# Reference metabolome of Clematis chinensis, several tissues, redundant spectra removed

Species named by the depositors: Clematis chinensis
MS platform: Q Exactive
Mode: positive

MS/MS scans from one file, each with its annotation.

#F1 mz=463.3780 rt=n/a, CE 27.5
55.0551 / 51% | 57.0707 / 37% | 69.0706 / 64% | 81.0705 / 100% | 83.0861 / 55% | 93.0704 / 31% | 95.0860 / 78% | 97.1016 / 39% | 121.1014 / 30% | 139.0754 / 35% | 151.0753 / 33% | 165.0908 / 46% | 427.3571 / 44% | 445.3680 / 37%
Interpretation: C29H51O4+; most likely C29H50O4 as [M+H]+. No structure assigned. Confidence 0.79.
Peak assignments: 55.0551 C4H7+; 57.0707 C4H9+; 69.0706 C5H9+; 81.0705 C6H9+; 83.0861 C6H11+; 93.0704 C7H9+; 95.0860 C7H11+; 97.1016 C7H13+; 121.1014 C9H13+; 139.0754 C8H11O2+; 151.0753 C9H11O2+; 165.0908 C10H13O2+; 427.3571 C29H47O2+ loss of 2 H2O; 445.3680 C29H49O3+ loss of H2O

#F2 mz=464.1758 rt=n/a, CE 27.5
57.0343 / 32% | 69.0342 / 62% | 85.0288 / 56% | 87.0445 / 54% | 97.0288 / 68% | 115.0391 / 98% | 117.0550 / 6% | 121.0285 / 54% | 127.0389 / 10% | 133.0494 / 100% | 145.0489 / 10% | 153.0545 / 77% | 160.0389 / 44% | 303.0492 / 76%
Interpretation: Ion formula C19H30NO12+; adduct and structure open. Class: Organooxygen compounds. Confidence 1.00.
Peak assignments: 57.0343 C3H5O+; 69.0342 C4H5O+; 85.0288 C4H5O2+; 87.0445 C4H7O2+; 97.0288 C5H5O2+; 115.0391 C5H7O3+; 117.0550 C5H9O3+; 121.0285 C7H5O2+; 127.0389 C6H7O3+; 133.0494 C5H9O4+; 145.0489 C6H9O4+; 153.0545 C8H9O3+; 160.0389 C9H6NO2+

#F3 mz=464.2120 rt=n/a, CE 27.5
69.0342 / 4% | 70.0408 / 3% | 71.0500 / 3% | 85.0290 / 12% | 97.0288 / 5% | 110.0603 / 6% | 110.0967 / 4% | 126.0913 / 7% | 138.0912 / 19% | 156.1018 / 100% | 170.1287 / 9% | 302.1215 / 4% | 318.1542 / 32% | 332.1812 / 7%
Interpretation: C20H34NO11+; most likely C20H33NO11 as [M+H]+. No structure assigned. Confidence 0.96.
Peak assignments: 85.0290 C4H5O2+; 97.0288 C5H5O2+; 110.0603 C6H8NO+; 126.0913 C7H12NO+; 138.0912 C8H12NO+; 156.1018 C8H14NO2+; 318.1542 C14H24NO7+

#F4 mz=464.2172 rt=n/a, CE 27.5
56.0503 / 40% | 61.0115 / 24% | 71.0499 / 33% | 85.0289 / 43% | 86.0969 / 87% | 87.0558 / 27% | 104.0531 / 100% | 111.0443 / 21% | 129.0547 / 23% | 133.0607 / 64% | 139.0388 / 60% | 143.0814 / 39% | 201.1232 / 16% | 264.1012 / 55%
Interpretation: C18H34N5O7S+; most likely C18H33N5O7S as [M+H]+. No structure assigned. Class: Polypeptides. Confidence 0.94.
Candidates for C18H33N5O7S [M+H]+, with the chance of each: CCC(C)C(N)C(=O)NC(CO)C(=O)NC(CCSC)C(=O)NC(CC(N)=O)C(=O)O (in silico), p=0.13; other, p=0.87
Peak assignments: 56.0503 C3H6N+; 61.0115 C2H5S+; 71.0499 C4H7O+; 85.0289 C4H5O2+; 86.0969 C5H12N+; 87.0558 C3H7N2O+; 104.0531 C4H10NS+; 111.0443 C6H7O2+; 129.0547 C6H9O3+; 133.0607 C4H9N2O3+; 139.0388 C7H7O3+; 143.0814 C6H11N2O2+; 201.1232 C9H17N2O3+; 264.1012 C9H18N3O4S+

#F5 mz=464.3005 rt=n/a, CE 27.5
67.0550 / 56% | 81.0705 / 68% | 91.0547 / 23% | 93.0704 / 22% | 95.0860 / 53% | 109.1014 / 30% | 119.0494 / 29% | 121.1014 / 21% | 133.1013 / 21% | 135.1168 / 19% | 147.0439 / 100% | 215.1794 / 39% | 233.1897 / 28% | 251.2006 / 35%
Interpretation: C26H42NO6+; most likely C26H38O6 as [M+NH4]+. No structure assigned. Confidence 0.99.
Peak assignments: 67.0550 C5H7+; 81.0705 C6H9+; 91.0547 C7H7+; 93.0704 C7H9+; 95.0860 C7H11+; 109.1014 C8H13+; 119.0494 C8H7O+; 121.1014 C9H13+; 133.1013 C10H13+; 135.1168 C10H15+; 147.0439 C9H7O2+; 215.1794 C16H23+; 233.1897 C16H25O+; 251.2006 C16H27O2+

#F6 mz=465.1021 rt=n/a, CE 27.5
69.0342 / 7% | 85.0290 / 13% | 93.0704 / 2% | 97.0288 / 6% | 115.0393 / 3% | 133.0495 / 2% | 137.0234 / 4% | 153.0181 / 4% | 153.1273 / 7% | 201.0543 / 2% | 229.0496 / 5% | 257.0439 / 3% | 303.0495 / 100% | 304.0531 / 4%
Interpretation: C21H20O12, seen as [M+H]+. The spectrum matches Hyperoside, O=c1c(OC2OC(CO)C(O)C(O)C2O)c(-c2ccc(O)c(O)c2)oc2cc(O)cc(O)c12 (MSI level 2). Could also be Isoquercitroside (O=c1c(OC2OC(C(O)CO)C(O)C2O)c(-c2ccc(O)c(O)c2)oc2cc(O)cc(O)c12). Belongs to Phenylpropanoids and polyketides > Flavonoids.
Peak assignments: 69.0342 C4H5O+; 85.0290 C4H5O2+; 97.0288 C5H5O2+; 137.0234 C7H5O3+; 153.0181 C7H5O4+; 201.0543 C12H9O3+; 229.0496 C13H9O4+; 257.0439 C14H9O5+; 303.0495 C15H11O7+

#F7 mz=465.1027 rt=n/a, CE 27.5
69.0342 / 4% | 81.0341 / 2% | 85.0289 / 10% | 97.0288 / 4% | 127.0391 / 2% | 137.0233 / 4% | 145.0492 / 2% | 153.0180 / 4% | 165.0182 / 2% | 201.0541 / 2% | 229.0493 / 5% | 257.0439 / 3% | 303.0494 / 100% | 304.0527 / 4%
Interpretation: Hyperoside, C21H20O12, [M+H]+, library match (level 2). SMILES OCC1OC(Oc2c(-c3ccc(O)c(O)c3)oc3cc(O)cc(O)c3c2=O)C(O)C(O)C1O The spectrum does not separate it from Isoquercitroside (O=c1c(OC2OC(C(O)CO)C(O)C2O)c(-c2ccc(O)c(O)c2)oc2cc(O)cc(O)c12). Class: Flavonoids.
Peak assignments: 69.0342 C4H5O+; 81.0341 C5H5O+; 85.0289 C4H5O2+; 97.0288 C5H5O2+; 127.0391 C6H7O3+; 137.0233 C7H5O3+; 145.0492 C6H9O4+; 153.0180 C7H5O4+; 165.0182 C8H5O4+; 201.0541 C12H9O3+; 229.0493 C13H9O4+; 257.0439 C14H9O5+; 303.0494 C15H11O7+

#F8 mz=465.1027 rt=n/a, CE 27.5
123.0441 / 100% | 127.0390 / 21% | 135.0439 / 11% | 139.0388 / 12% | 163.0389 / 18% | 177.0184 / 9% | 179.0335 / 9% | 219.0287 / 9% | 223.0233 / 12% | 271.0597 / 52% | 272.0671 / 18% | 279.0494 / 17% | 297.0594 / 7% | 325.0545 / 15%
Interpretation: Ion formula C21H21O12+; adduct and structure open. Confidence 1.00.
Peak assignments: 123.0441 C7H7O2+; 127.0390 C6H7O3+; 135.0439 C8H7O2+; 139.0388 C7H7O3+; 163.0389 C9H7O3+; 177.0184 C9H5O4+; 179.0335 C9H7O4+; 219.0287 C11H7O5+; 223.0233 C10H7O6+; 271.0597 C15H11O5+; 272.0671 C15H12O5+•; 279.0494 C13H11O7+; 325.0545 C14H13O9+

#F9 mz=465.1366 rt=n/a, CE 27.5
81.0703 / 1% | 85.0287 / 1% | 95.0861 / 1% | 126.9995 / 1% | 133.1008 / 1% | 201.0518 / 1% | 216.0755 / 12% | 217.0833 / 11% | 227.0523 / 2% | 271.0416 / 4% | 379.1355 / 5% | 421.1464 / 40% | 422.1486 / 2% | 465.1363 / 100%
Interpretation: C20H26NaO11+; most likely C20H26O11 as [M+Na]+. No structure assigned. Confidence 0.96.
Candidates for C20H26O11 [M+Na]+, with the chance of each: CC=Cc1cc(OC)c(OC2OC(COC(=O)CC(=O)O)C(O)C(O)C2O)c(OC)c1 (in silico), p=0.18; other, p=0.82
Peak assignments: 216.0755 C11H13NaO3+•; 217.0833 C11H14NaO3+; 227.0523 C8H12NaO6+; 271.0416 C9H12NaO8+; 379.1355 C17H24NaO8+ loss of C3H2O3; 421.1464 C19H26NaO9+ loss of CO2; 465.1363 C20H26NaO11+ (precursor)

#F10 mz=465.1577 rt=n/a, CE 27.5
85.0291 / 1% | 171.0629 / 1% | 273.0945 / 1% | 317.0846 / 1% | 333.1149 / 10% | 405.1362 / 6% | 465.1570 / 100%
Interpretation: Ion formula C17H30NaO13+; adduct and structure open. Confidence 0.95.
Candidates for C17H30O13 [M+Na]+, with the chance of each: COC1OCC(O)C(O)C1OC1OC(C)C(OC2OCC(O)C(O)C2O)C(O)C1O, p=0.07; COCC(OC(C)=O)C(OC)C(OC1OCC(O)C(O)C1O)C(O)COC(=O)CO (in silico), p=0.07; b-Xylopyranosyl-(1->4)-a-rhamnopyranosyl-(1->2)-fucose, CC1OC(O)C(OC2OC(C)C(OC3OCC(O)C(O)C3O)C(O)C2O)C(O)C1O, p=0.04; other, p=0.82
Peak assignments: 85.0291 C4H5O2+; 171.0629 C6H12NaO4+; 273.0945 C10H18NaO7+; 317.0846 C11H18NaO9+; 333.1149 C12H22NaO9+; 405.1362 C15H26NaO11+ loss of C2H4O2; 465.1570 C17H30NaO13+ (precursor)

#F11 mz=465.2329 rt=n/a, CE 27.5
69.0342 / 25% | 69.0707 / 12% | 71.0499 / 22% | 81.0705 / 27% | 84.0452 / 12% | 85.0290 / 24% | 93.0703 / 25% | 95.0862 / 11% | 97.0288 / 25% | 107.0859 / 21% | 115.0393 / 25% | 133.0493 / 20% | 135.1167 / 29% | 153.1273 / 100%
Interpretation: C21H37O11+; most likely C21H36O11 as [M+H]+. No structure assigned. Confidence 0.84.
Peak assignments: 69.0342 C4H5O+; 69.0707 C5H9+; 71.0499 C4H7O+; 81.0705 C6H9+; 85.0290 C4H5O2+; 93.0703 C7H9+; 95.0862 C7H11+; 97.0288 C5H5O2+; 107.0859 C8H11+; 115.0393 C5H7O3+; 133.0493 C5H9O4+; 135.1167 C10H15+; 153.1273 C10H17O+

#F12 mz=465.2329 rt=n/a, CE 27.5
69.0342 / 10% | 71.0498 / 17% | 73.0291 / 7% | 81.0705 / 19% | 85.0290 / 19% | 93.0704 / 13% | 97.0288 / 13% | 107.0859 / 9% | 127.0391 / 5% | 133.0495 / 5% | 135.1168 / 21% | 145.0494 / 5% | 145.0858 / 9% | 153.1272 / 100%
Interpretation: Ion formula C21H37O11+; adduct and structure open. Confidence 1.00.
Peak assignments: 69.0342 C4H5O+; 71.0498 C4H7O+; 73.0291 C3H5O2+; 81.0705 C6H9+; 85.0290 C4H5O2+; 93.0704 C7H9+; 97.0288 C5H5O2+; 107.0859 C8H11+; 127.0391 C6H7O3+; 133.0495 C5H9O4+; 135.1168 C10H15+; 145.0494 C6H9O4+; 145.0858 C7H13O3+; 153.1272 C10H17O+

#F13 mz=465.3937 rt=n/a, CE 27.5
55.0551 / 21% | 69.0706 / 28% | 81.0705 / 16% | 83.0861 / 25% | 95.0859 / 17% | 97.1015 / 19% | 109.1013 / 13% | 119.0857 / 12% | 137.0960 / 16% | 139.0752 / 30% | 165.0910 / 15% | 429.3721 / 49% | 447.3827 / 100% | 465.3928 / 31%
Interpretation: Ion formula C29H53O4+; adduct and structure open. Confidence 0.95.
Peak assignments: 55.0551 C4H7+; 69.0706 C5H9+; 81.0705 C6H9+; 83.0861 C6H11+; 95.0859 C7H11+; 97.1015 C7H13+; 109.1013 C8H13+; 119.0857 C9H11+; 137.0960 C9H13O+; 139.0752 C8H11O2+; 165.0910 C10H13O2+; 429.3721 C29H49O2+ loss of 2 H2O; 447.3827 C29H51O3+ loss of H2O; 465.3928 C29H53O4+ (precursor)

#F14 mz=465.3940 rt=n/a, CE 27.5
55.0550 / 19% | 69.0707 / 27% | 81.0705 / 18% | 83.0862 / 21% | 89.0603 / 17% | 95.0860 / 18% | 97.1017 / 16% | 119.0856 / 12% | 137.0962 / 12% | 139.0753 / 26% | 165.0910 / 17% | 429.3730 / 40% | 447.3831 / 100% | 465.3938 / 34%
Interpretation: Ion formula C29H53O4+; adduct and structure open. Confidence 0.95.
Peak assignments: 55.0550 C4H7+; 69.0707 C5H9+; 81.0705 C6H9+; 83.0862 C6H11+; 95.0860 C7H11+; 97.1017 C7H13+; 119.0856 C9H11+; 137.0962 C9H13O+; 139.0753 C8H11O2+; 165.0910 C10H13O2+; 429.3730 C29H49O2+ loss of 2 H2O; 447.3831 C29H51O3+ loss of H2O; 465.3938 C29H53O4+ (precursor)

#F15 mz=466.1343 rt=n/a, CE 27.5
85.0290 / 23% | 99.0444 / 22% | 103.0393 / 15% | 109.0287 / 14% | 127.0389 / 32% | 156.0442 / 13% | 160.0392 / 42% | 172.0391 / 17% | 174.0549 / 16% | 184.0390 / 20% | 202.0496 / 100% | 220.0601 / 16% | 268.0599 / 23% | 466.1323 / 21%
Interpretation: Ion formula C21H24NO11+; adduct and structure open. Confidence 0.96.
Peak assignments: 85.0290 C4H5O2+; 99.0444 C5H7O2+; 103.0393 C4H7O3+; 109.0287 C6H5O2+; 127.0389 C6H7O3+; 156.0442 C10H6NO+; 160.0392 C9H6NO2+; 172.0391 C10H6NO2+; 174.0549 C10H8NO2+; 184.0390 C11H6NO2+; 202.0496 C11H8NO3+; 220.0601 C11H10NO4+; 268.0599 C15H10NO4+; 466.1323 C21H24NO11+ (precursor)

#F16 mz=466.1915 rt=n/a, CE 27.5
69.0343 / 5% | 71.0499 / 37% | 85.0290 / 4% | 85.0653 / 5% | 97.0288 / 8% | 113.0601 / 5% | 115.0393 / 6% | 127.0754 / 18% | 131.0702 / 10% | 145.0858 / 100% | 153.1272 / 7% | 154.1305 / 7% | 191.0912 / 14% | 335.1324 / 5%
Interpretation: Ion formula probably C19H32NO12+. Confidence 0.86.
Peak assignments: 69.0343 C4H5O+; 71.0499 C4H7O+; 85.0290 C4H5O2+; 85.0653 C5H9O+; 97.0288 C5H5O2+; 113.0601 C6H9O2+; 115.0393 C5H7O3+; 127.0754 C7H11O2+; 131.0702 C6H11O3+; 145.0858 C7H13O3+; 153.1272 C10H17O+; 191.0912 C8H15O5+

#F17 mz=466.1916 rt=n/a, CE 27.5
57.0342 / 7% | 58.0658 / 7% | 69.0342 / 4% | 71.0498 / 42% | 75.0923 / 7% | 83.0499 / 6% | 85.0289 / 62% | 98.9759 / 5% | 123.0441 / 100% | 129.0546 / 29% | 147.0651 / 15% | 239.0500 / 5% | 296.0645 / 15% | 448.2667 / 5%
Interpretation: Ion formula C19H32NO12+; adduct and structure open. Confidence 1.00.
Peak assignments: 57.0342 C3H5O+; 69.0342 C4H5O+; 71.0498 C4H7O+; 83.0499 C5H7O+; 85.0289 C4H5O2+; 123.0441 C7H7O2+; 129.0546 C6H9O3+; 147.0651 C6H11O4+

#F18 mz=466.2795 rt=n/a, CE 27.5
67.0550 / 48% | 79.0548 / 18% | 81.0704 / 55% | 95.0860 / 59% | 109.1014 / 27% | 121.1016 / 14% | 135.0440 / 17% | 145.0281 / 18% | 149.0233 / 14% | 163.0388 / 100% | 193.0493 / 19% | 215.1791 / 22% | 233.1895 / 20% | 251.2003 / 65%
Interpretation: C25H40NO7+; most likely C25H36O7 as [M+NH4]+. No structure assigned. Confidence 0.97.
Peak assignments: 67.0550 C5H7+; 79.0548 C6H7+; 81.0704 C6H9+; 95.0860 C7H11+; 109.1014 C8H13+; 121.1016 C9H13+; 135.0440 C8H7O2+; 145.0281 C9H5O2+; 149.0233 C8H5O3+; 163.0388 C9H7O3+; 193.0493 C10H9O4+; 215.1791 C16H23+; 233.1895 C16H25O+; 251.2003 C16H27O2+

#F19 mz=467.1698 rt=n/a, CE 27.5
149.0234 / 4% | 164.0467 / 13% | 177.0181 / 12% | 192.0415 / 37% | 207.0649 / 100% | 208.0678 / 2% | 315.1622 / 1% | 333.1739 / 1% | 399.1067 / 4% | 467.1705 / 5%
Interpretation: Not annotated.

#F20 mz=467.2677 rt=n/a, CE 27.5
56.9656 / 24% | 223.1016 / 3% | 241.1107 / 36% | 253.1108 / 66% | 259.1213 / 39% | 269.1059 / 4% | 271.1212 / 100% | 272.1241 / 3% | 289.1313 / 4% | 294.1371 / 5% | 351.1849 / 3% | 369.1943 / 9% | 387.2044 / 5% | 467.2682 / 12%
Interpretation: No confident match or formula.

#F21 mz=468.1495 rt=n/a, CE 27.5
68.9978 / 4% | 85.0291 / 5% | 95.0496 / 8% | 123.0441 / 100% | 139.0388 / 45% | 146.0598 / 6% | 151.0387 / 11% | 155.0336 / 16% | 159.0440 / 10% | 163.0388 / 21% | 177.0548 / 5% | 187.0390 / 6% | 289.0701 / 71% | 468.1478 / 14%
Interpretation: C21H26NO11+; most likely C21H22O11 as [M+NH4]+. No structure assigned. Confidence 0.72.
Candidates for C21H22O11 [M+NH4]+, with the chance of each: OCC1OC2OC3C(c4ccc(O)c(O)c4)Oc4cc(O)cc(O)c4C3OC2C(O)C1O, p=0.07; OCC1OC(Oc2cc(O)c3c(c2)OC(c2ccc(O)c(O)c2)C(O)=C3)C(O)C(O)C1O, p=0.03; other, p=0.90
Peak assignments: 68.9978 C3HO2+; 85.0291 C4H5O2+; 95.0496 C6H7O+; 123.0441 C7H7O2+; 139.0388 C7H7O3+; 151.0387 C8H7O3+; 155.0336 C7H7O4+; 159.0440 C10H7O2+; 163.0388 C9H7O3+; 177.0548 C10H9O3+; 187.0390 C11H7O3+; 289.0701 C15H13O6+; 468.1478 C21H26NO11+ (precursor)

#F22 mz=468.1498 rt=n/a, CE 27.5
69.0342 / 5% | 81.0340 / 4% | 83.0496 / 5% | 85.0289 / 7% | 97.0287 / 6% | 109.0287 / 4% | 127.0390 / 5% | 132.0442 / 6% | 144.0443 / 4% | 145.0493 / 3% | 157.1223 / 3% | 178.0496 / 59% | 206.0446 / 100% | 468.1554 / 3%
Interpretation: Ion formula C21H26NO11+; adduct and structure open. Confidence 0.97.
Peak assignments: 69.0342 C4H5O+; 81.0340 C5H5O+; 83.0496 C5H7O+; 85.0289 C4H5O2+; 97.0287 C5H5O2+; 127.0390 C6H7O3+; 132.0442 C8H6NO+; 144.0443 C9H6NO+; 178.0496 C9H8NO3+; 206.0446 C10H8NO4+; 468.1554 C21H26NO11+ (precursor)

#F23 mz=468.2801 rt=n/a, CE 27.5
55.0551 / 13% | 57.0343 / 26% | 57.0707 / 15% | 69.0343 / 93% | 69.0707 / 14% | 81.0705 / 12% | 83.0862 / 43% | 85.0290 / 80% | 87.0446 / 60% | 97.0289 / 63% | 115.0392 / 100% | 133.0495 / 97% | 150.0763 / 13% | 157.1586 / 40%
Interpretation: C21H42NO10+; most likely C21H38O10 as [M+NH4]+. No structure assigned. Confidence 0.96.
Peak assignments: 55.0551 C4H7+; 57.0343 C3H5O+; 57.0707 C4H9+; 69.0343 C4H5O+; 69.0707 C5H9+; 81.0705 C6H9+; 83.0862 C6H11+; 85.0290 C4H5O2+; 87.0446 C4H7O2+; 97.0289 C5H5O2+; 115.0392 C5H7O3+; 133.0495 C5H9O4+; 150.0763 C5H12NO4+; 157.1586 C10H21O+

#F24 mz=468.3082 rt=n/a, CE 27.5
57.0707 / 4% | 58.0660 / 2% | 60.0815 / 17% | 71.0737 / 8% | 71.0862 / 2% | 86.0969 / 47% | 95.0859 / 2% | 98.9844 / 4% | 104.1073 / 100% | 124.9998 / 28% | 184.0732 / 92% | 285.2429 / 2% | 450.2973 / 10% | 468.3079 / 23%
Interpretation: lysophosphatidylcholine; LPC 14:0; C22H46NO7P; [M+H]+.
Peak assignments: 57.0707 C4H9+; 60.0815 C3H10N+; 86.0969 C5H12N+; 104.1073 C5H14NO+; 124.9998 C2H6O4P+; 184.0732 C5H15NO4P+; 450.2973 C22H45NO6P+ loss of H2O; 468.3079 C22H47NO7P+ (precursor)

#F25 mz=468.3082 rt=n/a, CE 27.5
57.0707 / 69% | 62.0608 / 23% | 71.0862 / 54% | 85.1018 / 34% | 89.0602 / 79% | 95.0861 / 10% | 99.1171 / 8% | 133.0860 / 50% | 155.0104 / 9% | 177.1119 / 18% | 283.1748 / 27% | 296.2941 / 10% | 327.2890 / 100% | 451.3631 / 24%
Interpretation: [M+H]+ of LPE 17:0, C22H46NO7P (rule-based lipid annotation).
Peak assignments: 57.0707 C4H9+; 62.0608 C2H8NO+; 71.0862 C5H11+; 85.1018 C6H13+; 89.0602 C4H9O2+; 95.0861 C7H11+; 99.1171 C7H15+; 133.0860 C6H13O3+; 155.0104 C3H8O5P+; 177.1119 C8H17O4+; 296.2941 C19H38NO+; 327.2890 C20H39O3+

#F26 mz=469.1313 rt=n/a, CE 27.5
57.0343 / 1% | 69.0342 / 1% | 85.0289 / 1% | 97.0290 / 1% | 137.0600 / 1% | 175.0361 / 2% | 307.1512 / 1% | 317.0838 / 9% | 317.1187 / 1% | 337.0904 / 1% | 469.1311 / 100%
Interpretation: C19H26NaO12+; most likely C19H26O12 as [M+Na]+. No structure assigned. Confidence 0.96.
Candidates for C19H26O12 [M+Na]+, with the chance of each: COC(=O)c1ccccc1OC1OC(COC2OCC(O)(CO)C2O)C(O)C(O)C1O, p=0.05; Gaultherin, COC(=O)c1ccccc1OC1OC(COC2OCC(O)C(O)C2O)C(O)C(O)C1O, p=0.05; other, p=0.90
Peak assignments: 57.0343 C3H5O+; 69.0342 C4H5O+; 85.0289 C4H5O2+; 97.0290 C5H5O2+; 137.0600 C8H9O2+; 175.0361 C8H8NaO3+; 307.1512 C15H24NaO5+; 317.0838 C11H18NaO9+; 337.0904 C14H18NaO8+; 469.1311 C19H26NaO12+ (precursor)

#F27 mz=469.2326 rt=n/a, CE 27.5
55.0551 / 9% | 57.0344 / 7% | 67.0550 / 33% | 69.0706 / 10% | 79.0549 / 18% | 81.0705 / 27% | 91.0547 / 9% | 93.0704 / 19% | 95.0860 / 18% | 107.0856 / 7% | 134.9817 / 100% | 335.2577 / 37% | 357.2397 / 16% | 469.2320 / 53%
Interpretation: C22H39NaO7P+; most likely C22H39O7P as [M+Na]+. No structure assigned. Confidence 0.95.
Peak assignments: 55.0551 C4H7+; 57.0344 C3H5O+; 67.0550 C5H7+; 69.0706 C5H9+; 79.0549 C6H7+; 81.0705 C6H9+; 91.0547 C7H7+; 93.0704 C7H9+; 95.0860 C7H11+; 107.0856 C8H11+; 134.9817 CH5NaO4P+; 469.2320 C22H39NaO7P+ (precursor)

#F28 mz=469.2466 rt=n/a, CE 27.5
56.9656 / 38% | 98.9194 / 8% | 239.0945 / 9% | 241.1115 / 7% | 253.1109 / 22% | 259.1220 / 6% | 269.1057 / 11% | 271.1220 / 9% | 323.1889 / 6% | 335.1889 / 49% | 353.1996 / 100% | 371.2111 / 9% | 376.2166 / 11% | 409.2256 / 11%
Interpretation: Unknown.

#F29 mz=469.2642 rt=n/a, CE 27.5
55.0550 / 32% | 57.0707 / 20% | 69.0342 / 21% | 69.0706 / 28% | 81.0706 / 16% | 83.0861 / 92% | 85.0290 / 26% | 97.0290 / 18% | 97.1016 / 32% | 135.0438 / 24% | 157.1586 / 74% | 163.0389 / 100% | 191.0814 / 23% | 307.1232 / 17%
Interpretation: C21H41O11+; most likely C21H40O11 as [M+H]+. No structure assigned. Class: Fatty Acyls. Confidence 0.93.
Peak assignments: 55.0550 C4H7+; 57.0707 C4H9+; 69.0342 C4H5O+; 69.0706 C5H9+; 81.0706 C6H9+; 83.0861 C6H11+; 85.0290 C4H5O2+; 97.0290 C5H5O2+; 97.1016 C7H13+; 135.0438 C8H7O2+; 157.1586 C10H21O+; 163.0389 C9H7O3+

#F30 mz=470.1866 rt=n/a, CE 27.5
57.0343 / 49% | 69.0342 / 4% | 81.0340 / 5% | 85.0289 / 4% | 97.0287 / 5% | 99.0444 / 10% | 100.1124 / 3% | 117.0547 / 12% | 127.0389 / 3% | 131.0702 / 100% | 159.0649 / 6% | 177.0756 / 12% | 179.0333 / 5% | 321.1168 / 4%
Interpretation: Ion formula probably C18H32NO13+. Confidence 0.82.
Peak assignments: 57.0343 C3H5O+; 81.0340 C5H5O+; 85.0289 C4H5O2+; 97.0287 C5H5O2+; 99.0444 C5H7O2+; 117.0547 C5H9O3+; 131.0702 C6H11O3+; 159.0649 C7H11O4+; 177.0756 C7H13O5+; 179.0333 C9H7O4+

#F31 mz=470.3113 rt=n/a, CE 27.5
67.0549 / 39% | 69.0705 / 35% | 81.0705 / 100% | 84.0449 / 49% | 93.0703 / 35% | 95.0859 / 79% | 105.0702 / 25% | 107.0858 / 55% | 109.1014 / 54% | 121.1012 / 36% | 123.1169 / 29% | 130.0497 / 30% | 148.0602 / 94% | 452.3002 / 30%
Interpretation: C25H44NO7+; most likely C25H43NO7 as [M+H]+. No structure assigned. Confidence 0.84.
Peak assignments: 67.0549 C5H7+; 69.0705 C5H9+; 81.0705 C6H9+; 84.0449 C4H6NO+; 93.0703 C7H9+; 95.0859 C7H11+; 105.0702 C8H9+; 107.0858 C8H11+; 109.1014 C8H13+; 121.1012 C9H13+; 123.1169 C9H15+; 130.0497 C5H8NO3+; 148.0602 C5H10NO4+; 452.3002 C25H42NO6+ loss of H2O

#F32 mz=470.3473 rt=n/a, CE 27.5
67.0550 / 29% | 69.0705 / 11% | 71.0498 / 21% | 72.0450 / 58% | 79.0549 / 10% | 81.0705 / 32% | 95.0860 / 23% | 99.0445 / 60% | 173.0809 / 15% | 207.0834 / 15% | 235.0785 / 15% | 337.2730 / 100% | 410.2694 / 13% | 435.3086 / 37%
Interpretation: Ion formula C26H48NO6+; adduct and structure open. Class: Glycerolipids. Confidence 0.99.
Peak assignments: 67.0550 C5H7+; 69.0705 C5H9+; 71.0498 C4H7O+; 79.0549 C6H7+; 81.0705 C6H9+; 95.0860 C7H11+; 99.0445 C5H7O2+; 173.0809 C8H13O4+; 337.2730 C21H37O3+

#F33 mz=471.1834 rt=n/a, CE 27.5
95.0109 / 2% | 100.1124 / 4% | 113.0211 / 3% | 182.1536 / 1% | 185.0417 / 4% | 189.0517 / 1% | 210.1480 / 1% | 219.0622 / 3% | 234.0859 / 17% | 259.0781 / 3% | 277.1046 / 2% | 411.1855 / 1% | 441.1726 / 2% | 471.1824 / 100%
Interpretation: C20H32NaO11+; most likely C20H32O11 as [M+Na]+. No structure assigned. Class: Benzene and substituted derivatives. Confidence 0.96.
Candidates for C20H32O11 [M+Na]+, with the chance of each: COc1cc(CCCO)cc(OC)c1OC(CO)COC1OC(CO)C(O)C(O)C1O (in silico), p=0.19; COc1cc(OC(CO)COC2OC(CO)C(O)C(O)C2O)c(OC)cc1CCCO, p=0.13; other, p=0.68
Peak assignments: 95.0109 C3H4NaO2+; 113.0211 C3H6NaO3+; 185.0417 C6H10NaO5+; 189.0517 C9H10NaO3+; 219.0622 C10H12NaO4+; 234.0859 C11H15NaO4+•; 259.0781 C9H16NaO7+; 277.1046 C13H18NaO5+; 441.1726 C19H30NaO10+ loss of CH2O; 471.1824 C20H32NaO11+ (precursor)
